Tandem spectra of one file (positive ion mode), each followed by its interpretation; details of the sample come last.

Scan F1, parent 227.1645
strong (>30%): 95.049 [C6H7O+] 151.112 [C10H15O+ loss of C3H8O2]
medium (5-30%): 209.154 [C13H21O2+ loss of H2O] 109.101 [C8H13+] 125.096 [C8H13O+]
Best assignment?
Ion formula C13H23O3+; adduct and structure open. (p = 1.00). Eluted at 249 s.

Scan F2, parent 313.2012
strong (>30%): 125.096 [C8H13O+] 97.101 [C7H13+] 189.112 [C9H17O4+]
medium (5-30%): 83.086 [C6H11+] 171.102 [C9H15O3+] 107.086 [C8H11+] 55.055 [C4H7+] 143.107 [C8H15O2+] 153.091 [C9H13O2+] 81.070 [C6H9+] 135.080 [C9H11O+] 67.055 [C5H7+] 69.034 [C4H5O+] 79.054 [C6H7+]
weak (<5%): 69.070 [C5H9+] 111.081 [C7H11O+]
Which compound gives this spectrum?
Best ion formula, uncertain: C17H29O5+. (p = 0.88). Eluted at 260 s.

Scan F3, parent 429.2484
strong (>30%): 125.096 [C8H13O+] 97.101 [C7H13+] 139.112 [C9H15O+] 121.101 [C9H13+] 203.128 [C10H19O4+] 429.247 [precursor] 189.112 [C9H17O4+] 241.143 [C13H21O4+] 107.086 [C8H11+] 81.070 [C6H9+] 83.086 [C6H11+] 93.070 [C7H9+]
medium (5-30%): 69.070 [C5H9+] 227.128 [C12H19O4+] 55.055 [C4H7+] 171.101 [C9H15O3+] 95.086 [C7H11+] 67.055 [C5H7+] 97.065 [C6H9O+] 79.055 [C6H7+] 411.239 [C22H35O7+ loss of H2O] 83.049 [C5H7O+] 185.118 [C10H17O3+] 149.096 [C10H13O+] 111.117 [C8H15+] 69.034 [C4H5O+] 131.085 [C10H11+] 85.065 [C5H9O+] 153.091 [C9H13O2+] 167.106 [C10H15O2+] 111.081 [C7H11O+] 123.081 [C8H11O+] 135.081 [C9H11O+] 142.117 101.059 [C5H9O2+]
weak (<5%): 151.113 [C10H15O+]
Annotation?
Ion formula C22H37O8+; adduct and structure open. (p = 0.98). Eluted at 249 s.

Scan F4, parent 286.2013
strong (>30%): 155.107 [C9H15O2+] 86.097 [C5H12N+] 95.086 [C7H11+]
medium (5-30%): 132.102 [C6H14NO2+] 137.096 [C9H13O+] 109.101 [C8H13+] 119.086 [C9H11+] 93.070 [C7H9+] 67.055 [C5H7+] 85.029 [C4H5O2+]
weak (<5%): 55.055 [C4H7+]
What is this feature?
Ion formula C15H28NO4+; adduct and structure open. Class: Carboxylic acids and derivatives. (p = 1.00). Eluted at 247 s.

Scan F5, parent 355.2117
strong (>30%): 167.107 [C10H15O2+] 107.086 [C8H11+]
medium (5-30%): 149.096 [C10H13O+] 125.096 [C8H13O+] 121.101 [C9H13+] 189.112 [C9H17O4+] 97.101 [C7H13+]
weak (<5%): 93.070 [C7H9+] 171.101 [C9H15O3+]
What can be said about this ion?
Likely formula C19H30O6 ([M+H]+, ion C19H31O6+). (p = 0.90). Eluted at 258 s.

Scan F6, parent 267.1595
strong (>30%): 231.138 [C15H19O2+ loss of 2 H2O] 99.044 [C5H7O2+] 205.123 [C13H17O2+ loss of C2H6O2] 249.149 [C15H21O3+ loss of H2O] 223.133 [C13H19O3+ loss of C2H4O] 85.065 [C5H9O+] 191.107 [C12H15O2+ loss of C3H8O2] 109.065 [C7H9O+]
medium (5-30%): 123.081 [C8H11O+] 135.081 [C9H11O+] 85.102 [C6H13+] 189.127 [C13H17O+ loss of C2H6O3] 137.096 [C9H13O+] 213.127 [C15H17O+ loss of 3 H2O] 145.102 [C11H13+] 163.112 [C11H15O+] 95.086 [C7H11+] 93.070 [C7H9+] 113.097 [C7H13O+] 173.097 [C12H13O+ loss of C3H10O3] 267.161 [precursor] 67.055 [C5H7+] 185.134 209.118 [C12H17O3+ loss of C3H6O] 113.060 [C6H9O2+] 121.065 [C8H9O+] 71.050 [C4H7O+] 119.086 [C9H11+] 149.097 [C10H13O+] 107.086 [C8H11+] 121.102 [C9H13+] 171.117 [C13H15+ loss of C2H8O4] 81.070 [C6H9+] 167.107 [C10H15O2+] 111.081 [C7H11O+] 105.070 [C8H9+]
What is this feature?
Ion formula C15H23O4+; adduct and structure open. (p = 1.00). Eluted at 255 s.

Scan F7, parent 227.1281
strong (>30%): 95.049 [C6H7O+] 151.112 [C10H15O+ loss of C2H4O3]
medium (5-30%): 209.154 227.128 [precursor] 85.065 [C5H9O+] 109.101 [C8H13+] 123.080 [C8H11O+] 99.044 [C5H7O2+] 107.086 [C8H11+] 125.096 [C8H13O+] 163.112 [C11H15O+ loss of CH2O2 + H2O] 111.044 [C6H7O2+] 93.070 [C7H9+]
weak (<5%): 97.101 [C7H13+] 153.128 [C10H17O+ loss of C2H2O3] 181.122 [C11H17O2+ loss of CH2O2] 95.086 [C7H11+] 71.050 [C4H7O+] 57.071 [C4H9+] 67.055 [C5H7+] 191.143
Best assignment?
Ion formula C12H19O4+; adduct and structure open. (p = 0.99). Eluted at 248 s.

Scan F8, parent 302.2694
strong (>30%): 60.045 [C2H6NO+]
medium (5-30%): 266.248 [C17H32NO+ loss of 2 H2O] 67.055 [C5H7+] 236.238 [C16H30N+ loss of CH6O3] 97.102 [C7H13+] 225.149
weak (<5%): 137.061
Best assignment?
Likely formula C17H35NO3 ([M+H]+, ion C17H36NO3+). (p = 0.96). Eluted at 251 s.
Possible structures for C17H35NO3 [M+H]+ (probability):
  0.08 2-dodecyl-5-(hydroxymethyl)pyrrolidine-3,4-diol, CCCCCCCCCCCCC1NC(CO)C(O)C1O
  0.07 CCC(O)CCCCCCCCC1CCC(O)C(CO)N1 (in silico)
  0.04 2-(hydroxymethyl)-6-undecylpiperidine-3,4-diol, CCCCCCCCCCCC1CC(O)C(O)C(CO)N1
  0.81 other

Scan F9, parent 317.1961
strong (>30%): 175.097 [C8H15O4+] 83.086 [C6H11+] 129.091 [C7H13O2+] 111.081 [C7H11O+] 157.086 [C8H13O3+] 125.096 [C8H13O+]
medium (5-30%): 189.112 [C9H17O4+] 97.101 [C7H13+] 55.055 [C4H7+] 69.070 [C5H9+] 107.086 [C8H11+] 139.076 [C8H11O2+] 143.107 [C8H15O2+] 171.103
weak (<5%): 81.070 [C6H9+] 109.065 [C7H9O+]
What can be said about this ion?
Likely formula C16H28O6 ([M+H]+, ion C16H29O6+). (p = 0.97). Eluted at 247 s.
Possible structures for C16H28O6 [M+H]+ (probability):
  0.14 O=C(O)CCCCCCCOC(=O)CCCCCCC(=O)O (in silico)
  0.04 CCC(CCCC(=O)O)COC(=O)CCCCCCC(=O)O (in silico)
  0.82 other

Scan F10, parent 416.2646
strong (>30%): 211.133 [C12H19O3+] 99.044 [C5H7O2+] 193.123 [C12H17O2+] 175.112 [C12H15O+] 101.060 [C5H9O2+] 133.101 [C10H13+]
medium (5-30%): 85.065 [C5H9O+] 113.060 [C6H9O2+] 55.055 [C4H7+] 147.117 [C11H15+] 129.055 [C6H9O3+] 165.128 [C11H17O+] 83.086 [C6H11+] 151.112 [C10H15O+] 157.102 [C12H13+] 93.070 [C7H9+] 105.070 [C8H9+] 71.050 [C4H7O+] 81.070 [C6H9+] 189.112 [C9H17O4+] 83.049 [C5H7O+] 181.051 [C9H9O4+]
weak (<5%): 191.071 [C11H11O3+] 119.085 [C9H11+] 107.086 [C8H11+] 97.065 [C6H9O+] 111.081 [C7H11O+] 123.081 [C8H11O+] 167.070 [C9H11O3+] 125.060 [C7H9O2+]
What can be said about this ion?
Likely formula C21H34O7 ([M+NH4]+, ion C21H38NO7+). (p = 0.95). Eluted at 253 s.

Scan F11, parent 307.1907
strong (>30%): 205.123 [C13H17O2+] 289.180 [C18H25O3+ loss of H2O] 163.076 [C10H11O2+]
medium (5-30%): 191.107 [C12H15O2+] 67.054 [C5H7+] 85.065 [C5H9O+] 107.086 [C8H11+] 307.190 [precursor] 109.101 [C8H13+] 125.096 [C8H13O+] 93.070 [C7H9+] 57.070 [C4H9+] 135.081 [C9H11O+] 163.112 [C11H15O+] 261.185 [C17H25O2+ loss of CH2O2] 243.176 81.070 [C6H9+] 171.102 [C9H15O3+] 175.112 [C12H15O+] 97.065 [C6H9O+] 109.065 [C7H9O+] 123.081 [C8H11O+] 149.096 [C10H13O+] 95.086 [C7H11+]
weak (<5%): 79.054 [C6H7+] 97.101 [C7H13+] 271.170 [C18H23O2+ loss of 2 H2O]
Identity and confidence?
Ion formula C18H27O4+; adduct and structure open. (p = 1.00). Eluted at 260 s.

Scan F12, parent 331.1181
strong (>30%): 331.118 [precursor]
medium (5-30%): 211.076 [C14H11O2+] 137.060 [C8H9O2+] 183.081 [C13H11O+] 181.066 [C13H9O+] 95.086 [C7H11+] 243.102 [C15H15O3+ loss of C3H4O3] 253.087 [C16H13O3+ loss of C2H6O3] 161.096 [C11H13O+] 95.049 [C6H7O+]
weak (<5%): 225.091 [C15H13O2+] 99.081 [C6H11O+] 119.085 [C9H11+] 113.097 [C7H13O+] 288.099 [C16H16O5+•] 147.117 [C11H15+] 81.070 [C6H9+] 278.843 89.054 68.047
What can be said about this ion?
Best ion formula, uncertain: C18H19O6+. (p = 0.84). Eluted at 247 s.
Possible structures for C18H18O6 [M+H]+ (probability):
  0.09 COc1c2c(c(C=O)c3c(COC(C)=O)coc13)C(C)C(O)C=C2
  0.06 COC(=O)C12C(=O)CCC1C=C1C(=O)OC3CC(C)=CC(=O)C2C13
  0.85 other

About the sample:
Source: Homo sapiens
Mass spectrometer: Q Exactive
Material: skin swab
Dataset: Pharm vs Control Skin study
